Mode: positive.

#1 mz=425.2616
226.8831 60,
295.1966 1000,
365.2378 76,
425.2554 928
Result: No annotation. Elutes at 3.7 min.

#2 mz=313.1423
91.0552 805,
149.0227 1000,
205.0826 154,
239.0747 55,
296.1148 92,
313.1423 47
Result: Benzyl butyl phthalate, CCCCOC(=O)c1ccccc1C(=O)OCc1ccccc1 or a close isomer (C19H20O4, [M+H]+). Likely class: Benzene and substituted derivatives. (p = 0.95). Elutes at 2.8 min.
Possible structures for C19H20O4 [M+H]+ (probability): 0.45 Benzyl butyl phthalate, CCCCOC(=O)c1ccccc1C(=O)OCc1ccccc1 | 0.55 not listed
Peak assignments: 91.0552 C7H7+ | 149.0227 C8H5O3+ | 313.1423 C19H21O4+ precursor

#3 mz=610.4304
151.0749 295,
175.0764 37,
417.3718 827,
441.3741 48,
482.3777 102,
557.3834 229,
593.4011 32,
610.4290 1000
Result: Likely formula C34H56O8 ([M+NH4]+, ion C34H60NO8+). Likely class: Prenol lipids. (p = 1.00). Elutes at 3.0 min.
Possible structures for C34H56O8 [M+NH4]+ (probability): 0.19 Cc1c(OC2OC(C(=O)O)C(O)C(O)C2O)cc2c(c1C)OC(C)(CCCC(C)CCCC(C)CCCC(C)C)CC2 (in silico) | 0.81 not listed
Peak assignments: 151.0749 C9H11O2+ | 175.0764 C11H11O2+ | 417.3718 C28H49O2+ | 441.3741 C30H49O2+ | 482.3777 C32H50O3+• | 557.3834 C34H53O6+ | 610.4290 C34H60NO8+ precursor

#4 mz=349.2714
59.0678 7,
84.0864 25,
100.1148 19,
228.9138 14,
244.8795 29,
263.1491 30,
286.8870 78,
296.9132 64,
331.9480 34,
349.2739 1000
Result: No confident match or formula. Elutes at 3.7 min.

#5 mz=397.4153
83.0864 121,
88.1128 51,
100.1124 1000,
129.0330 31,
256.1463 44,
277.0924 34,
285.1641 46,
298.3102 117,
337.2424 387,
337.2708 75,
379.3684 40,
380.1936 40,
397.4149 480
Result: Ion formula C25H53N2O+; adduct and structure open. (p = 0.94). Elutes at 3.6 min.
Possible structures for C25H52N2O [M+H]+ (probability): 0.14 CCCCCCCCCCCCCCCCCCC(=O)NCCCCCCN (in silico) | 0.86 not listed
Peak assignments: 83.0864 C6H11+ | 88.1128 C5H14N+ | 100.1124 C6H14N+ | 298.3102 C19H40NO+ | 397.4149 C25H53N2O+ precursor

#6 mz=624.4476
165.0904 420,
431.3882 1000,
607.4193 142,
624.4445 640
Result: Likely formula C35H58O8 ([M+NH4]+, ion C35H62NO8+). Likely class: Prenol lipids. (p = 1.00). Elutes at 3.1 min.
Possible structures for C35H58O8 [M+NH4]+ (probability): 0.23 Cc1c(C)c2c(c(C)c1OC1OC(C(=O)O)C(O)C(O)C1O)CCC(C)(CCCC(C)CCCC(C)CCCC(C)C)O2 (in silico) | 0.77 not listed
Peak assignments: 165.0904 C10H13O2+ | 431.3882 C29H51O2+ | 607.4193 C35H59O8+ | 624.4445 C35H62NO8+ precursor

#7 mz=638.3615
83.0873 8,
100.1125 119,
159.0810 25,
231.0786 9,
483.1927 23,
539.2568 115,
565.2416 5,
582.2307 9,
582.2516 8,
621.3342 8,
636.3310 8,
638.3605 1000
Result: Not annotated. Elutes at 2.9 min.

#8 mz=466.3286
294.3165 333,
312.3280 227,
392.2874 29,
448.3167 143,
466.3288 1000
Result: Likely formula C23H48NO6P ([M+H]+, ion C23H49NO6P+). Likely class: Glycerophospholipids. (p = 0.98). Elutes at 2.8 min.
Peak assignments: 294.3165 C20H40N+ | 312.3280 C20H42NO+ | 448.3167 C23H47NO5P+ | 466.3288 C23H49NO6P+ precursor

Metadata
Species: Homo sapiens
Method: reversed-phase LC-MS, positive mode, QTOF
Material: plasma
Treatment: peak exercise
Clinical group: scleroderma, low risk of PAH
Study: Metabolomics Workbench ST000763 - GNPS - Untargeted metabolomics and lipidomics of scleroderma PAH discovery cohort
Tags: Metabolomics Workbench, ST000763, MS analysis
